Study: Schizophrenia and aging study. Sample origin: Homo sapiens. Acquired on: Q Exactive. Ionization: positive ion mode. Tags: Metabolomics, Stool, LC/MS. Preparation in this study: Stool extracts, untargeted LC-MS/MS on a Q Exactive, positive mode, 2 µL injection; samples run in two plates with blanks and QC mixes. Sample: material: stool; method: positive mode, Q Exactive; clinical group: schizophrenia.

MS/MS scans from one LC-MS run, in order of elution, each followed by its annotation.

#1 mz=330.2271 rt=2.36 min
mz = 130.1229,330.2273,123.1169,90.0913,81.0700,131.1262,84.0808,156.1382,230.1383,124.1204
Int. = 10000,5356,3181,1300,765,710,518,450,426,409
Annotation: Ion C17H32NO5+, likely [M+H]+ of C17H31NO5; structure open.
Assigned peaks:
81.0700 C6H9+
84.0808 C5H10N+
90.0913 C4H12NO+
123.1169 C9H15+
130.1229 C7H16NO+
156.1382 C9H18NO+
230.1383 C11H20NO4+
330.2273 C17H32NO5+ precursor

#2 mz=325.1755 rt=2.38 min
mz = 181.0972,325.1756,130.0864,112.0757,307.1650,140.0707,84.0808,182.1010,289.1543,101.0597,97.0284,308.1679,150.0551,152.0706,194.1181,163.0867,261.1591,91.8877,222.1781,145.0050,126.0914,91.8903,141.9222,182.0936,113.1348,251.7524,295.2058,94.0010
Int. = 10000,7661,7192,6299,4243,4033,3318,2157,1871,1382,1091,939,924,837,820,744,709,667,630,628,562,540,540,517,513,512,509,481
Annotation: Best ion formula, uncertain: C16H25N2O5+.
Assigned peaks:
84.0808 C5H10N+
97.0284 C5H5O2+
101.0597 C5H9O2+
112.0757 C6H10NO+
126.0914 C7H12NO+
130.0864 C6H12NO2+
140.0707 C7H10NO2+
150.0551 C8H8NO2+
152.0706 C8H10NO2+
163.0867 C9H11N2O+
181.0972 C9H13N2O2+
194.1181 C11H16NO2+
261.1591 C15H21N2O2+ (CH2O2 + H2O lost)
289.1543 C16H21N2O3+ (2 H2O lost)
307.1650 C16H23N2O4+ (H2O lost)
325.1756 C16H25N2O5+ precursor

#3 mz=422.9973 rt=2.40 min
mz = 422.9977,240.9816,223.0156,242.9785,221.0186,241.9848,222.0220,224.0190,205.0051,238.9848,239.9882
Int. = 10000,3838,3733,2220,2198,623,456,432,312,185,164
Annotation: Unassigned.

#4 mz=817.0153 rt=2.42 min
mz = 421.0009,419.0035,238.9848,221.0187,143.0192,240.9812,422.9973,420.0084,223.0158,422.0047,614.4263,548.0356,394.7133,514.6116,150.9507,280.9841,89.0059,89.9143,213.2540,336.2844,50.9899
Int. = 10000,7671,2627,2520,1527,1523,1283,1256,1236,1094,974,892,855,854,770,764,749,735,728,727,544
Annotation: Not annotated.

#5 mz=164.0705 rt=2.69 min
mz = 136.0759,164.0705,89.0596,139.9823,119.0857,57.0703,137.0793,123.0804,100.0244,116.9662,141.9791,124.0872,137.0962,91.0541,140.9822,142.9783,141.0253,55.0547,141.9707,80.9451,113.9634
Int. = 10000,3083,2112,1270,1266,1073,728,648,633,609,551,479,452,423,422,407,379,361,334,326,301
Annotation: The ion is C9H10NO2+.
Possible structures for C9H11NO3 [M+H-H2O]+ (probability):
0.15 Tyrosine, NC(Cc1ccc(O)cc1)C(=O)O
0.85 other
Assigned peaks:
91.0541 C7H7+ (C2H3NO2 lost)
136.0759 C8H10NO+ (CO lost)
164.0705 C9H10NO2+ precursor

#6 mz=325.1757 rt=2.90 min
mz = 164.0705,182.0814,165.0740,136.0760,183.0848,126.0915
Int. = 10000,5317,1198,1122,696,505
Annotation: The ion is C16H25N2O5+. Another ion of the same compound would help confirm this.
Assigned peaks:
126.0915 C7H12NO+
136.0760 C8H10NO+
164.0705 C9H10NO2+
182.0814 C9H12NO3+

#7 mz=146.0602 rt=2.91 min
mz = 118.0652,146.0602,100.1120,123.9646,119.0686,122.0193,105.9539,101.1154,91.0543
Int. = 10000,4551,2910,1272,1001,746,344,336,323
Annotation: The ion is C9H8NO+.
Assigned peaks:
118.0652 C8H8N+ (CO lost)
146.0602 C9H8NO+ precursor

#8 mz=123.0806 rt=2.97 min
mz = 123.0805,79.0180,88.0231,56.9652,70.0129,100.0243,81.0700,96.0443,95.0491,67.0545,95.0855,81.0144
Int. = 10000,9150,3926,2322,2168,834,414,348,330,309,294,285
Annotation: Ion C8H11O+, likely [M+H]+ of C8H10O; structure open.
Assigned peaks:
79.0180 C5H3O+ (C3H8 lost)
81.0700 C6H9+ (C2H2O lost)
123.0805 C8H11O+ precursor

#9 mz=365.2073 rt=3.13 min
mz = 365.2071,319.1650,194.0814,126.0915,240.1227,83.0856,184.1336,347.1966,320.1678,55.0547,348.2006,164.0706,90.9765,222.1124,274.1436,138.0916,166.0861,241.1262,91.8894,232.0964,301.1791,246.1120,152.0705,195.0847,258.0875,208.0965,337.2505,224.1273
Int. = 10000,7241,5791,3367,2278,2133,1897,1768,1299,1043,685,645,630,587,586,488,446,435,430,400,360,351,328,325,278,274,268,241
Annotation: Best ion formula, uncertain: C19H29N2O5+.
Assigned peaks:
55.0547 C4H7+
83.0856 C6H11+
126.0915 C7H12NO+
138.0916 C8H12NO+
152.0705 C8H10NO2+
164.0706 C9H10NO2+
166.0861 C9H12NO2+
184.1336 C10H18NO2+
194.0814 C10H12NO3+
222.1124 C12H16NO3+
232.0964 C13H14NO3+
240.1227 C12H18NO4+
246.1120 C14H16NO3+
274.1436 C16H20NO3+ (C3H9NO2 lost)
319.1650 C17H23N2O4+ (C2H6O lost)
347.1966 C19H27N2O4+ (H2O lost)
365.2071 C19H29N2O5+ precursor

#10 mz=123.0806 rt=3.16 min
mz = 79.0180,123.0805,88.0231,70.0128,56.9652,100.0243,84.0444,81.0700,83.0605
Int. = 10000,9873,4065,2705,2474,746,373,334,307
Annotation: Ion C8H11O+, likely [M+H]+ of C8H10O; structure open.
Assigned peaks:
79.0180 C5H3O+ (C3H8 lost)
123.0805 C8H11O+ precursor

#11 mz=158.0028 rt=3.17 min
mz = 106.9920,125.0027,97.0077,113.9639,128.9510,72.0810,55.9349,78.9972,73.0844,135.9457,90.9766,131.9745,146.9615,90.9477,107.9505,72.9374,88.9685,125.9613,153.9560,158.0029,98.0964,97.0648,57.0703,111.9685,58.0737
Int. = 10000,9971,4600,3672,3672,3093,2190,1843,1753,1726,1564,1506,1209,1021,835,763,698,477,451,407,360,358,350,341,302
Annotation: Unknown.

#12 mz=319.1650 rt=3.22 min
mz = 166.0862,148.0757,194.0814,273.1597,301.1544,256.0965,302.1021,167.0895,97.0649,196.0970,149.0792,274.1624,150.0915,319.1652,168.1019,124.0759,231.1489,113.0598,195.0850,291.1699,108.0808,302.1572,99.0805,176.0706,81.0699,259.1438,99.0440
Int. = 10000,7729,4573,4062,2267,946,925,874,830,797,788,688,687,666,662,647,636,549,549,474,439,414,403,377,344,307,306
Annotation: Ion C17H23N2O4+, likely [M+H]+ of C17H22N2O4; structure open.
Assigned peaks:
97.0649 C6H9O+
99.0805 C6H11O+
108.0808 C7H10N+
113.0598 C6H9O2+
124.0759 C7H10NO+
148.0757 C9H10NO+
150.0915 C9H12NO+
166.0862 C9H12NO2+
168.1019 C9H14NO2+
194.0814 C10H12NO3+
196.0970 C10H14NO3+
231.1489 C14H19N2O+ (C3H4O3 lost)
256.0965 C15H14NO3+ (C2H9NO lost)
273.1597 C16H21N2O2+ (CH2O2 lost)
291.1699 C16H23N2O3+ (CO lost)
301.1544 C17H21N2O3+ (H2O lost)
319.1652 C17H23N2O4+ precursor

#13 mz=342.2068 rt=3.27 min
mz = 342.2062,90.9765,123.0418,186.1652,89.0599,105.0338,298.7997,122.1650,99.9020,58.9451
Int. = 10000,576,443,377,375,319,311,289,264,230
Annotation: No annotation.

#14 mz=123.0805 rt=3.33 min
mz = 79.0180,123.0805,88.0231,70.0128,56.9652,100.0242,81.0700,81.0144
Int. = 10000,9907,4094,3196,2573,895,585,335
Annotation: Ion C8H11O+, likely [M+H]+ of C8H10O; structure open.
Assigned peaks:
79.0180 C5H3O+ (C3H8 lost)
81.0700 C6H9+ (C2H2O lost)
123.0805 C8H11O+ precursor

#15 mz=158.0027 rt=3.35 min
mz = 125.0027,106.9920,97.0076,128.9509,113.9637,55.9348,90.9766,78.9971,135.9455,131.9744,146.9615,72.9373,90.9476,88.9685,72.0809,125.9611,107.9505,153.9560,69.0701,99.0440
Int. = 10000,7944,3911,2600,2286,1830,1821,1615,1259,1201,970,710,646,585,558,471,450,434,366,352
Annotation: No confident match or formula.

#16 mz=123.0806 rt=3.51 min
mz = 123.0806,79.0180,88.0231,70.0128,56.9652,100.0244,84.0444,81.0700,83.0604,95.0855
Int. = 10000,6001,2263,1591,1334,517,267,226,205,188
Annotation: Ion C8H11O+, likely [M+H]+ of C8H10O; structure open.
Assigned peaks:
79.0180 C5H3O+ (C3H8 lost)
123.0806 C8H11O+ precursor

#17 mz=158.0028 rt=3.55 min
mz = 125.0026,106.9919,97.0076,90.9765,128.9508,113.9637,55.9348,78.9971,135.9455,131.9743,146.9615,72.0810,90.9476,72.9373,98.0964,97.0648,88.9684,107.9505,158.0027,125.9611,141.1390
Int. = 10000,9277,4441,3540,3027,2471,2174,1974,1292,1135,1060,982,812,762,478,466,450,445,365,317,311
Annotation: Unassigned.

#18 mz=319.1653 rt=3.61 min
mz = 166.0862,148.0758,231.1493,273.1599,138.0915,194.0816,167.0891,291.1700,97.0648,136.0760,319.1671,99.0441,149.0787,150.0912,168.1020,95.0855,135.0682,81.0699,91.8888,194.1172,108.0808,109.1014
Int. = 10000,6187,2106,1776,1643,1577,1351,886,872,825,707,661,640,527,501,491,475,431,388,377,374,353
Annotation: Ion C17H23N2O4+, likely [M+H]+ of C17H22N2O4; structure open.
Assigned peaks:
81.0699 C6H9+
95.0855 C7H11+
97.0648 C6H9O+
99.0441 C5H7O2+
136.0760 C8H10NO+
138.0915 C8H12NO+
148.0758 C9H10NO+
150.0912 C9H12NO+
166.0862 C9H12NO2+
168.1020 C9H14NO2+
194.0816 C10H12NO3+
231.1493 C14H19N2O+ (C3H4O3 lost)
273.1599 C16H21N2O2+ (CH2O2 lost)
291.1700 C16H23N2O3+ (CO lost)
319.1671 C17H23N2O4+ precursor

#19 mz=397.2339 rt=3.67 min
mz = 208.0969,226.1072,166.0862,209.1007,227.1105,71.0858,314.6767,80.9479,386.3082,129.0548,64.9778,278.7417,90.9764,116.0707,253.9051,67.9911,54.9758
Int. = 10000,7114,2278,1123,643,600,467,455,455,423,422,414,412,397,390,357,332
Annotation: Unassigned.

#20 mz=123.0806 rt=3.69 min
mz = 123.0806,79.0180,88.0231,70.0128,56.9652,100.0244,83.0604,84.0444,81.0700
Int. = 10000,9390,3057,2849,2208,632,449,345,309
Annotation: Ion C8H11O+, likely [M+H]+ of C8H10O; structure open.
Assigned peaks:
79.0180 C5H3O+ (C3H8 lost)
123.0806 C8H11O+ precursor

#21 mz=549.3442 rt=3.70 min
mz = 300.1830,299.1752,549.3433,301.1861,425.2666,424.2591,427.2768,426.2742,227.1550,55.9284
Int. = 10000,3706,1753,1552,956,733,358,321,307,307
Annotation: Not annotated.

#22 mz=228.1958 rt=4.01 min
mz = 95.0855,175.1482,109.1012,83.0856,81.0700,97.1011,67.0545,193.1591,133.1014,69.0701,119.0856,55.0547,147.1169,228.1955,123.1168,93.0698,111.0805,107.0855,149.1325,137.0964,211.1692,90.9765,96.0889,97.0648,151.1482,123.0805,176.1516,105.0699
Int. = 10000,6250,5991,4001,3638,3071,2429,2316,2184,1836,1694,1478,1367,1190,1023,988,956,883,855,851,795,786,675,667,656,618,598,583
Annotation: The ion is C13H26NO2+. Likely class: Fatty Acyls.
Assigned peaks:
55.0547 C4H7+
67.0545 C5H7+
69.0701 C5H9+
81.0700 C6H9+
83.0856 C6H11+
93.0698 C7H9+
95.0855 C7H11+
97.0648 C6H9O+
97.1011 C7H13+
105.0699 C8H9+
107.0855 C8H11+
109.1012 C8H13+
111.0805 C7H11O+
119.0856 C9H11+
123.0805 C8H11O+
123.1168 C9H15+
133.1014 C10H13+ (C3H13NO2 lost)
147.1169 C11H15+ (C2H11NO2 lost)
149.1325 C11H17+ (C2H9NO2 lost)
151.1482 C11H19+ (C2H7NO2 lost)
175.1482 C13H19+ (2 H2O + NH3 lost)
193.1591 C13H21O+ (H2O + NH3 lost)
211.1692 C13H23O2+ (NH3 lost)
228.1955 C13H26NO2+ precursor
